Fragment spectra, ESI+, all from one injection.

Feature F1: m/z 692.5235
strong (>30%): 551.506 552.512 692.523 [C37H75NO8P+ (precursor)]
medium (5-30%): 81.067 186.076 [C8H12NO4+] 268.261 [C17H34NO+] 313.275 350.253 547.497 553.514 689.514 690.495 690.541
weak (<5%): 123.118 139.155 271.207 281.099 312.261 336.976 341.313 353.945 548.526
Assignment: [M+H]+ of PE 32:0, C37H74NO8P (rule-based lipid annotation). RT 707 s.

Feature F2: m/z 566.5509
strong (>30%): 264.270 548.540 [C36H70NO2+ loss of H2O]
medium (5-30%): 252.272 265.272 282.280 [C18H36NO+] 283.283 300.289 [C18H38NO2+] 530.527 [C36H68NO+ loss of 2 H2O] 549.541 566.551 [C36H72NO3+ (precursor)]
weak (<5%): 292.298 531.534 550.548
Assignment: Lipid: Cer 18:1;O2/18:0 (C36H71NO3, [M+H]+). Double-bond positions are not determined. RT 707 s.

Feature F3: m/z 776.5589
strong (>30%): 184.073 [C5H15NO4P+] 385.275 392.294 [C27H38NO+] 776.560 [C45H79NO7P+ (precursor)]
medium (5-30%): 131.087 135.119 145.100 [C11H13+] 149.136 294.315 [C20H40N+] 307.301 386.278 466.330 635.539 [C43H71O3+] 636.543
weak (<5%): 93.067 146.980 308.300 387.290 393.307 597.489 721.495 774.548
Assignment: The ion is C45H79NO7P+. Class: Glycerophospholipids. RT 707 s.

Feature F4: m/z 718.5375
strong (>30%): 184.073 [C5H15NO4P+] 577.518 [C37H69O4+] 578.527 [C33H73NO4P+] 718.541 [C39H77NO8P+ (precursor)]
medium (5-30%): 95.084 125.002 339.291 399.081 579.530 683.228 715.517
weak (<5%): 185.077 265.252 [C18H33O+] 282.282 308.296 327.291 378.106 415.120 495.278 663.456 667.199 685.210
Assignment: The ion is C39H77NO8P+. Class: Glycerophospholipids. RT 708 s.

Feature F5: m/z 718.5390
strong (>30%): 184.074 [C12H10NO+] 577.519 [C37H69O4+] 578.520 718.537 [C39H77NO8P+ (precursor)]
medium (5-30%): 313.268 579.533 [C37H71O4+] 683.235 715.547
weak (<5%): 174.997 223.175 282.279 300.345 308.291 339.288 340.246 399.080 579.436 580.554 646.465 663.452 681.480 715.503
Assignment: The ion is C39H77NO8P+. Class: Glycerophospholipids. RT 707 s.

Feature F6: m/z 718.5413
strong (>30%): 184.073 [C5H15NO4P+] 577.519 [C37H69O4+] 718.535 [C39H77NO8P+ (precursor)]
medium (5-30%): 123.118 135.114 184.049 265.252 [C18H33O+] 282.279 [C18H36NO+] 308.301 495.270 560.510 575.539 [C38H71O3+] 577.448 578.526 [C33H73NO4P+] 579.525
weak (<5%): 113.129 134.103 253.243 372.205 621.440 715.518 716.531
Assignment: The ion is C39H77NO8P+. RT 705 s.

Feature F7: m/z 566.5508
strong (>30%): 264.269 [C18H34N+] 548.543
medium (5-30%): 252.270 253.274 265.272 282.280 283.281 300.288 [C18H38NO2+] 530.535 549.548 566.552 [C36H72NO3+ (precursor)]
weak (<5%): 81.068 284.295 293.309 550.557
Assignment: Cer 18:1;O2/18:0, C36H71NO3, [M+H]+; ceramide by its class-specific fragments. RT 709 s.

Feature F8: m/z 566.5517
strong (>30%): 264.269 [C18H34N+] 548.540 [C36H70NO2+ loss of H2O]
medium (5-30%): 252.272 265.271 282.280 283.277 300.291 530.524 549.544 566.550 [C36H72NO3+ (precursor)]
weak (<5%): 550.551
Assignment: ceramide; Cer 18:1;O2/18:0; C36H71NO3; [M+H]+. Double-bond positions are not determined. RT 706 s.

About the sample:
Organism or sample type: Mus musculus
Instrument: maXis
Preparation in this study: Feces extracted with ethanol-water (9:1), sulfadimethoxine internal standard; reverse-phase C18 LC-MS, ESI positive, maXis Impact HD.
Extract: ethanol-water (9:1)
Antibiotics: none
Strain: C57Bl/6
Method: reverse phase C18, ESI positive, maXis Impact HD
Treatment: high-fat diet
Genotype: Iga knockout
Health: NASH, obesity, no IgA
Material: feces
Time: 6 months
Project: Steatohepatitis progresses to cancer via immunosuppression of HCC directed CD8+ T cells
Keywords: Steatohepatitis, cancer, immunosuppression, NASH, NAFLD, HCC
